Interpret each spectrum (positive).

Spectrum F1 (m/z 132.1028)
86.0756 59
86.0966 999 C5H12N+ (loss of CH2O2)
113.9642 37
132.1034 703 C6H14NO2+ precursor
Call: Ion C6H14NO2+, likely [M+H]+ of C6H13NO2; structure open. Estimated probability 0.93. Observed at 3.7 min.
Chance of each structure for C6H13NO2 [M+H]+: Isoleucine, CCC(C)C(N)C(=O)O: 0.27; Leucine, CC(C)CC(N)C(=O)O: 0.05; something else: 0.68

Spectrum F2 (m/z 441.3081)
86.0975 98 C5H12N+
120.0800 30
175.1169 27
197.1351 39
199.1826 43 C11H23N2O+
211.1456 42 C11H19N2O2+
215.1409 999 C10H19N2O3+
216.1406 105 C14H18NO+
225.1694 29
227.1768 46 C12H23N2O2+
353.2504 41
389.2740 26
421.2685 60
423.2646 31
439.1750 58
439.2351 103
439.2766 29
441.3089 304 C22H41N4O5+ precursor
Call: Ion C22H41N4O5+, likely [M+H]+ of C22H40N4O5; structure open. Likely class: Polypeptides. Estimated probability 0.92. Observed at 4.0 min.
Chance of each structure for C22H40N4O5 [M+H]+: CC(C)CC(N)C(=O)NC(CC(C)C)C(=O)N1CCCC1C(=O)NC(C(=O)O)C(C)C (in silico): 0.05; CCC(C)C(NC(=O)C(N)CC(C)C)C(=O)N1CCCC1C(=O)NC(C(=O)O)C(C)C (in silico): 0.03; CCC(C)C(N)C(=O)NC(CC(C)C)C(=O)N1CCCC1C(=O)NC(C(=O)O)C(C)C (in silico): 0.03; something else: 0.89

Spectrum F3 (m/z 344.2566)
84.0439 80 C4H6NO+
86.0962 999 C5H12N+
120.0830 107 C8H10N+
156.0802 104 C11H10N+
183.1559 186
185.1685 475
199.1816 407 C11H23N2O+
211.1470 106
213.1599 746 C11H21N2O2+
214.1636 107
215.1446 154 C15H19O+
227.1763 459 C12H23N2O2+
229.1577 318
231.1751 199 C16H23O+
232.1756 94
245.1872 176 C12H25N2O3+ (loss of C5H9NO)
342.1667 90
342.2428 385
Call: Ion C17H34N3O4+, likely [M+H]+ of C17H33N3O4; structure open. Estimated probability 0.96. Observed at 2.9 min.

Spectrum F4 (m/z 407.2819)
145.1036 201 C11H13+
157.1036 181 C12H13+
159.1186 181 C12H15+
167.1084 203 C10H15O2+
173.1338 207 C13H17+
283.2416 199 C21H31+
335.2404 324 C24H31O+ (loss of H8O4)
341.2507 201 C23H33O2+ (loss of CH6O3)
353.2501 999 C24H33O2+ (loss of 3 H2O)
354.2541 181
369.2435 283
371.2598 993 C24H35O3+ (loss of 2 H2O)
372.2586 189
387.2530 293
388.2816 529
389.2722 782 C24H37O4+ (loss of H2O)
405.2703 258
407.2865 913
Call: The ion is C24H39O5+. Likely class: Steroids and steroid derivatives. Estimated probability 0.99. Observed at 4.2 min.

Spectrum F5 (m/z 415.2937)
86.0960 548 C5H12N+
116.0729 124 C5H10NO2+
120.0812 345 C8H10N+
129.1010 103 C6H13N2O+
132.1058 80
157.1352 330 C8H17N2O+
185.1287 832 C9H17N2O2+
185.1644 126 C10H21N2O+
186.1344 132
203.1395 70 C9H19N2O3+
227.1807 84 C17H23+
231.1734 903 C11H23N2O3+
232.1752 84
284.1974 999 C14H26N3O3+
285.2007 100
413.2283 122
413.2807 71
415.2944 617 C20H39N4O5+ precursor
Call: Ion C20H39N4O5+, likely [M+H]+ of C20H38N4O5; structure open. Likely class: Polypeptides. Estimated probability 0.97. Observed at 3.1 min.

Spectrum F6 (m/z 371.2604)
95.0845 79 C7H11+
143.0859 87 C11H11+
145.1037 95 C11H13+
147.1159 97 C11H15+
157.1021 95 C12H13+
159.1190 112 C12H15+
211.1486 70 C16H19+
225.1647 85 C17H21+
229.1594 75 C16H21O+
253.1969 124 C19H25+
317.2303 73 C24H29+ (loss of 3 H2O)
335.2343 68
351.2326 82
353.2502 654 C24H33O2+ (loss of H2O)
354.2524 85
355.2672 135
369.2472 98
371.2608 999 C24H35O3+ precursor
Call: The ion is C24H35O3+. May be an in-source fragment. Estimated probability 0.99. Observed at 4.3 min.

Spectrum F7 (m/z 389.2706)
121.1005 50 C9H13+
157.1027 66 C12H13+
159.1178 69 C12H15+
175.1142 52 C12H15O+
197.1362 47
211.1490 80 C16H19+
253.1929 53
317.2270 52 C24H29+ (loss of H8O4)
335.2383 156 C24H31O+ (loss of 3 H2O)
351.2375 74
353.2489 743 C24H33O2+ (loss of 2 H2O)
354.2513 149
355.2660 65
369.2462 81
371.2591 999 C24H35O3+ (loss of H2O)
372.2632 234
387.2543 133
389.2690 490 C24H37O4+ precursor
Call: The ion is C24H37O4+. Estimated probability 1.00. Observed at 4.3 min.

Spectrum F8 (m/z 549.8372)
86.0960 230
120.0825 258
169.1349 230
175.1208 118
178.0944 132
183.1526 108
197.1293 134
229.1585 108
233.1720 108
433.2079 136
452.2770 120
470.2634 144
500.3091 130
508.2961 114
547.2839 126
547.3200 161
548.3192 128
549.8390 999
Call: Unassigned. Observed at 4.0 min.

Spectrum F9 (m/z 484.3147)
86.0958 209 C5H12N+
120.0824 53 C8H10N+
129.1047 57
136.0761 90 C8H10NO+
141.1039 71 C7H13N2O+
169.0989 242 C8H13N2O2+
183.1510 102 C10H19N2O+
185.1289 51 C9H17N2O2+
203.1417 62
211.1459 176 C11H19N2O2+
213.1609 55 C11H21N2O2+
282.1846 249 C14H24N3O3+
371.2305 73
386.1837 53
395.2666 84 C20H35N4O4+ (loss of C3H7NO2)
481.2677 53
482.2956 57
484.3141 999 C23H42N5O6+ precursor
Call: Ion C23H42N5O6+, likely [M+H]+ of C23H41N5O6; structure open. Likely class: Polypeptides. Estimated probability 0.92. Observed at 2.8 min.

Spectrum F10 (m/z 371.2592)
119.0859 133 C9H11+
131.0842 136 C10H11+
133.0990 161
145.1012 339 C11H13+
157.1043 178
197.1366 169
231.1694 136
245.1562 139 C16H21O2+
253.2022 247
335.1910 133
335.2372 289 C24H31O+ (loss of 2 H2O)
351.2462 219
353.2501 999 C24H33O2+ (loss of H2O)
354.2532 400
355.2674 416
356.2673 180
369.1987 294
371.2552 866 C24H35O3+ precursor
Call: The ion is C24H35O3+. May be an in-source fragment. Estimated probability 0.96. Observed at 4.2 min.

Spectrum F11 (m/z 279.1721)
86.0964 534 C5H12N+
93.0471 83
118.0778 58
120.0810 999 C8H10N+
121.0853 88
143.0832 72 C6H11N2O2+
166.0859 151 C9H12NO2+
197.1275 70 C10H17N2O2+ (loss of C5H6O)
209.1010 67
221.1049 83
222.1333 65
225.2002 65
240.0417 61
252.7809 72
261.1139 63
267.1036 76
269.1753 65
279.1727 422 C15H23N2O3+ precursor
Call: Ion C15H23N2O3+, likely [M+H]+ of C15H22N2O3; structure open. Estimated probability 0.94. Observed at 2.7 min.
Chance of each structure for C15H22N2O3 [M+H]+: H-Leu-Phe-OH, CC(C)CC(N)C(=O)NC(Cc1ccccc1)C(=O)O: 0.21; H-Ile-Phe, CCC(C)C(N)C(=O)NC(Cc1ccccc1)C(=O)O: 0.05; something else: 0.74

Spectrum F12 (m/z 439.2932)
86.0964 380 C5H12N+
116.0713 546 C5H10NO2+
120.0833 125
183.1506 430 C10H19N2O+
187.1086 88 C8H15N2O3+
200.1321 315
211.1460 440 C11H19N2O2+
212.1533 78
215.1401 197 C10H19N2O3+
228.1240 339 C11H18NO4+
229.1538 263 C11H21N2O3+
324.2313 268 C17H30N3O3+
326.2089 269 C16H28N3O4+
327.1927 542 C16H27N2O5+
328.1968 61
403.2552 60
437.2474 89
439.2929 999 C22H39N4O5+ precursor
Call: Ion C22H39N4O5+, likely [M+H]+ of C22H38N4O5; structure open. Estimated probability 0.93. Observed at 3.4 min.

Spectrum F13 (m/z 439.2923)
86.0963 389 C5H12N+
116.0713 313 C5H10NO2+
129.0663 96 C5H9N2O2+
183.1496 254 C10H19N2O+
187.1466 102 C9H19N2O2+
200.1288 124 C10H18NO3+
211.1485 469 C16H19+
215.1395 353 C10H19N2O3+
217.1409 90
226.1181 98 C10H16N3O3+
228.1266 371
229.1571 330
324.2270 204 C17H30N3O3+
326.2107 213
327.1943 569
421.2555 107
437.2561 91
439.2899 999 C22H39N4O5+ precursor
Call: Ion C22H39N4O5+, likely [M+H]+ of C22H38N4O5; structure open. Estimated probability 0.91. Observed at 3.4 min.

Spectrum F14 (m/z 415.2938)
86.0960 398 C5H12N+
104.0513 71 C7H6N+
116.0709 71 C5H10NO2+
120.0797 157 C8H10N+
132.1046 118
147.1141 72 C6H15N2O2+
157.1359 470 C8H17N2O+
171.1143 78 C8H15N2O2+
185.1311 685
185.1659 160 C10H21N2O+
201.1288 107 C14H17O+
231.1739 999 C11H23N2O3+
232.1750 93
249.1226 111 C8H17N4O5+
284.1989 889
285.1947 79
413.2233 133
415.2935 621 C20H39N4O5+ precursor
Call: Ion C20H39N4O5+, likely [M+H]+ of C20H38N4O5; structure open. Estimated probability 0.96. Observed at 3.2 min.

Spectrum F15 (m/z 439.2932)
86.0969 359 C5H12N+
116.0703 275 C5H10NO2+
120.0811 138 C8H10N+
126.0552 184 C6H8NO2+
129.1022 140 C6H13N2O+
183.1497 313 C10H19N2O+
200.1307 582 C10H18NO3+
211.1455 805 C11H19N2O2+
212.1508 195
215.1408 352 C10H19N2O3+
228.1246 230 C11H18NO4+
229.1230 134 C15H17O2+
229.1597 168 C16H21O+
324.2326 379
326.2089 224 C16H28N3O4+
327.1937 744
365.2080 168 C19H29N2O5+ (loss of C3H10N2)
439.2909 999 C22H39N4O5+ precursor
Call: Ion C22H39N4O5+, likely [M+H]+ of C22H38N4O5; structure open. Estimated probability 0.95. Observed at 3.4 min.
Chance of each structure for C22H38N4O5 [M+H]+: CCC(C)C(N)C(=O)N1CCCC1C(=O)NC(CC(C)C)C(=O)N1CCCC1C(=O)O (in silico): 0.05; CC(C)CC(N)C(=O)N1CCCC1C(=O)NC(CC(C)C)C(=O)N1CCCC1C(=O)O (in silico): 0.04; CCC(C)C(NC(=O)C1CCCN1C(=O)C(N)CC(C)C)C(=O)N1CCCC1C(=O)O (in silico): 0.03; something else: 0.88

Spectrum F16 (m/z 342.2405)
86.0964 188 C5H12N+
114.0553 27
116.0709 24
120.0806 42
129.1035 21
132.1013 26 C6H14NO2+
183.1503 90 C10H19N2O+
185.1380 27
185.1676 82
199.1800 29
211.1469 157
213.1626 125
227.1776 61
229.1567 999 C11H21N2O3+
230.1588 111
231.1691 24
245.1876 39
342.2405 736 C17H32N3O4+ precursor
Call: C17H31N3O4, [M+H]+: diprotin A or an isomer (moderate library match). C(=O)(NC(C(=O)O)C(C)CC)C1CCCN1C(=O)C(N)C(C)CC. Observed at 2.8 min.

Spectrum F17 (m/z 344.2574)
84.0785 78
86.0959 590 C5H12N+
116.0717 108 C5H10NO2+
120.0823 113 C8H10N+
132.1002 107
147.1124 79 C6H15N2O2+
185.1681 522
186.1687 134
199.1863 134
213.1623 999
214.1589 91 C15H20N+
217.1408 79
227.1805 162
231.1733 238
342.1410 80
342.1846 78
342.2407 75
344.2553 321 C17H34N3O4+ precursor
Call: Ion C17H34N3O4+, likely [M+H]+ of C17H33N3O4; structure open. Estimated probability 0.94. Observed at 2.9 min.

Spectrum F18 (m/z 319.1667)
135.0647 88 C5H11O4+
148.0551 99
148.0761 951 C9H10NO+
149.0834 211
158.0965 88 C11H12N+
166.0881 711 C9H12NO2+
167.0900 229
176.0686 165
176.1449 92 C12H18N+
194.0815 999 C10H12NO3+
195.0845 183
195.1157 84
231.1522 112 C14H19N2O+ (loss of C3H4O3)
273.1599 207 C16H21N2O2+ (loss of CH2O2)
291.1660 128
301.1543 398 C17H21N2O3+ (loss of H2O)
302.1609 103
319.1645 295 C17H23N2O4+ precursor
Call: Ion C17H23N2O4+, likely [M+H]+ of C17H22N2O4; structure open. Estimated probability 0.91. Observed at 3.6 min.

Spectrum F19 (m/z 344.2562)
86.0961 360 C5H12N+
116.0727 191 C5H10NO2+
118.0941 136
120.0813 157 C8H10N+
129.1033 127 C6H13N2O+
164.0901 78
167.0692 85
185.1665 999 C10H21N2O+
199.1805 91 C11H23N2O+
213.1608 971 C11H21N2O2+
214.1688 102
227.1762 161 C12H23N2O2+
231.1720 178 C11H23N2O3+
299.0916 89
336.2071 102
342.2339 112
342.7036 112
344.2582 449 C17H34N3O4+ precursor
Call: Ion C17H34N3O4+, likely [M+H]+ of C17H33N3O4; structure open. Estimated probability 0.92. Observed at 3.0 min.

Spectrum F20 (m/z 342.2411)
86.0966 218 C5H12N+
116.0695 20
120.0811 41 C8H10N+
132.1036 53 C6H14NO2+
134.0926 29
183.1503 143 C10H19N2O+
185.1667 128 C10H21N2O+
199.1868 34
211.1457 130 C11H19N2O2+
213.1613 115 C11H21N2O2+
227.1763 76 C12H23N2O2+
229.1569 999
230.1579 102
231.1660 29
245.1913 24
331.2150 21
340.1906 40
342.2405 979 C17H32N3O4+ precursor
Call: [M+H]+ of C17H31N3O4: diprotin A, CCC(C)C(N)C(=O)N1CCCC1C(=O)NC(C(=O)O)C(C)CC, or an isomer much like it. Estimated probability 0.94. Observed at 2.8 min.
Chance of each structure for C17H31N3O4 [M+H]+: diprotin A, CCC(C)C(N)C(=O)N1CCCC1C(=O)NC(C(=O)O)C(C)CC: 0.19; Leu-Pro-Ile, CCC(C)C(NC(=O)C1CCCN1C(=O)C(N)CC(C)C)C(=O)O: 0.07; Ile-Pro-Leu, CCC(C)C(N)C(=O)N1CCCC1C(=O)NC(CC(C)C)C(=O)O: 0.06; Leu-Pro-Leu, CC(C)CC(N)C(=O)N1CCCC1C(=O)NC(CC(C)C)C(=O)O: 0.05; something else: 0.63

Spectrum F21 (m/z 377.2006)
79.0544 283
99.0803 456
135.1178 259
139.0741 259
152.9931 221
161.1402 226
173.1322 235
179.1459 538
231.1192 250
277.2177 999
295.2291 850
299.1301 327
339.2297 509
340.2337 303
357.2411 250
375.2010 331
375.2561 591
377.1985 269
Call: No confident match or formula. Observed at 4.0 min.

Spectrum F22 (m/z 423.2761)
175.1203 114
185.1345 166 C14H17+
197.1332 146 C15H17+
211.1492 163 C16H19+
227.1460 120 C16H19O+
301.1595 127
323.2390 298 C23H31O+
351.2374 529 C24H31O2+ (loss of H8O4)
352.2313 131
369.2431 895 C24H33O3+ (loss of 3 H2O)
370.2496 185
385.2489 252
387.2559 744 C24H35O4+ (loss of 2 H2O)
403.2489 159
405.2678 999 C24H37O5+ (loss of H2O)
406.2646 303
421.2588 486
423.2736 739 C24H39O6+ precursor
Call: The ion is C24H39O6+. Estimated probability 0.94. Observed at 4.1 min.
Chance of each structure for C24H38O6 [M+H]+: CC(CCC(=O)O)C1CCC2C3C(O)CC4CC(O)CCC4(C)C3C(=O)C(O)C12C: 0.19; CC(CCC(=O)O)C1CCC2C3C(O)CC4CC(O)CCC4(C)C3C(O)C(=O)C12C: 0.07; CC(CCC(=O)O)C1CCC2C3C(O)CC4CC(O)CCC4(C)C3(O)CC(=O)C12C: 0.06; something else: 0.68

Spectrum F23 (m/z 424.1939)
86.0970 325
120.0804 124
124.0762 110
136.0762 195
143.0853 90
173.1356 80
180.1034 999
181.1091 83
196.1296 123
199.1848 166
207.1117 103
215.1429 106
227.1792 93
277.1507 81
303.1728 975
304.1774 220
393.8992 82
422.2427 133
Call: Unknown. Observed at 3.3 min.

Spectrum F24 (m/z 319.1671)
134.0596 370 C8H8NO+
135.0686 120
148.0771 999 C9H10NO+
149.0833 116
158.1072 116
166.0882 796 C9H12NO2+
167.0940 127
176.0704 150 C10H10NO2+
176.1430 135 C12H18N+
194.0822 853 C10H12NO3+
195.0827 192
231.1509 112 C14H19N2O+ (loss of C3H4O3)
239.1748 139
273.1661 346
292.1834 131
301.1563 644 C17H21N2O3+ (loss of H2O)
302.1621 139
319.1659 524 C17H23N2O4+ precursor
Call: Ion C17H23N2O4+, likely [M+H]+ of C17H22N2O4; structure open. Estimated probability 0.91. Observed at 3.8 min.

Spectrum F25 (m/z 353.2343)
93.0701 54 C7H9+
101.0599 122 C5H9O2+
111.0454 101 C6H7O2+
117.0710 50 C9H9+
129.0543 107 C6H9O3+
133.1033 57 C10H13+
163.1535 56
173.1345 78 C13H17+
181.0865 143 C10H13O3+
185.0970 105 C13H13O+
189.1639 94 C14H21+
299.2027 92 C20H27O2+ (loss of 3 H2O)
317.2130 470 C20H29O3+ (loss of 2 H2O)
318.2139 111
335.2262 281 C20H31O4+ (loss of H2O)
336.2534 56
351.2166 73
353.2350 999 C20H33O5+ precursor
Call: The ion is C20H33O5+. Estimated probability 1.00. Observed at 4.2 min.

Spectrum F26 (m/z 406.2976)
121.0999 45 C9H13+
143.0862 64 C11H11+
161.1340 57 C12H17+
163.1118 55 C11H15O+
185.1335 45 C14H17+
189.1343 62
195.1391 55 C12H19O2+
211.1495 88 C16H19+
226.1702 45
229.1194 51
328.2354 63
351.2356 47
353.2430 80
369.2389 54
371.2560 190 C24H35O3+ (loss of H2O + NH3)
388.2867 322 C24H38NO3+ (loss of H2O)
389.2733 155 C24H37O4+ (loss of NH3)
406.2973 999 C24H40NO4+ precursor
Call: The ion is C24H40NO4+. Estimated probability 0.98. Observed at 3.9 min.
Chance of each structure: 3,12-Diketocholanic acid, CC(CCC(=O)O)C1CCC2C3CCC4CC(=O)CCC4(C)C3CC(=O)C12C as [M+NH4]+: 0.19; 7alpha-hydroxy-3-oxochol-4-en-24-oate, CC(CCC(=O)O)C1CCC2C3C(O)CC4=CC(=O)CCC4(C)C3CCC12C as [M+NH4]+: 0.05; 3,7-Diketocholanic acid, CC(CCC(=O)O)C1CCC2C3C(=O)CC4CC(=O)CCC4(C)C3CCC12C as [M+NH4]+: 0.04; CC(CCC(=O)O)C1CCC2C3C(O)CC4CC(N)CCC4(C)C3CC(=O)C12C as [M+H]+: 0.04; something else: 0.68

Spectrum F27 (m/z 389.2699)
133.1009 358 C10H13+
151.1172 264
161.1295 207
173.1332 237 C13H17+
187.1513 178
211.1476 224 C16H19+
253.2005 172
267.1979 162 C16H27O3+
271.2095 199 C19H27O+
283.2438 382 C21H31+
351.2382 256
353.2451 539 C24H33O2+ (loss of 2 H2O)
354.2485 213
369.2443 202
370.2489 226
371.2615 999 C24H35O3+ (loss of H2O)
387.2567 458
389.2728 560 C24H37O4+ precursor
Call: The ion is C24H37O4+. Likely class: Steroids and steroid derivatives. Estimated probability 0.96. Observed at 4.1 min.
Chance of each structure for C24H36O4 [M+H]+: 3,12-Diketocholanic acid, CC(CCC(=O)O)C1CCC2C3CCC4CC(=O)CCC4(C)C3CC(=O)C12C: 0.20; something else: 0.80

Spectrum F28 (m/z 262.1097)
91.0537 40 C7H7+
117.0674 21
120.0827 23
138.0590 23
144.0870 15
155.0745 18
172.0778 46 C11H10NO+ (loss of C3H6O3)
173.0854 33
174.0925 21
192.0677 12
198.0957 39
216.1038 999 C13H14NO2+ (loss of CH2O2)
217.1058 112
219.0810 13
242.1240 13
250.1294 17
252.0889 15
262.1103 151 C14H16NO4+ precursor
Call: Ion C14H16NO4+, likely [M+H]+ of C14H15NO4; structure open. Estimated probability 0.95. Observed at 3.6 min.

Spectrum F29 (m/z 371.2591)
121.1004 90 C9H13+
123.0811 90 C8H11O+
129.0711 93 C10H9+
145.1013 96 C11H13+
159.1189 108 C12H15+
171.1211 86
173.1325 95 C13H17+
185.1332 124 C14H17+
197.1324 176 C15H17+
211.1536 102
239.1791 78 C18H23+
252.1920 109
253.1962 79 C19H25+
335.2394 154 C24H31O+ (loss of 2 H2O)
353.2518 723 C24H33O2+ (loss of H2O)
354.2580 201
355.2626 160
371.2587 999 C24H35O3+ precursor
Call: The ion is C24H35O3+. May be an in-source fragment. Estimated probability 0.99. Observed at 4.3 min.

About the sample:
Sample origin: Mus musculus
Instrument: maXis
Preparation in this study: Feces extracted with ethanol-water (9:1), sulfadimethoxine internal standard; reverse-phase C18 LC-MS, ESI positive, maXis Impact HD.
Extract: ethanol-water (9:1)
Strain: C57Bl/6
Genotype: Cd8a knockout
Treatment: high-fat diet
Time: 11 months
Antibiotics: none
Material: feces
Health: obese, CD8KO
Method: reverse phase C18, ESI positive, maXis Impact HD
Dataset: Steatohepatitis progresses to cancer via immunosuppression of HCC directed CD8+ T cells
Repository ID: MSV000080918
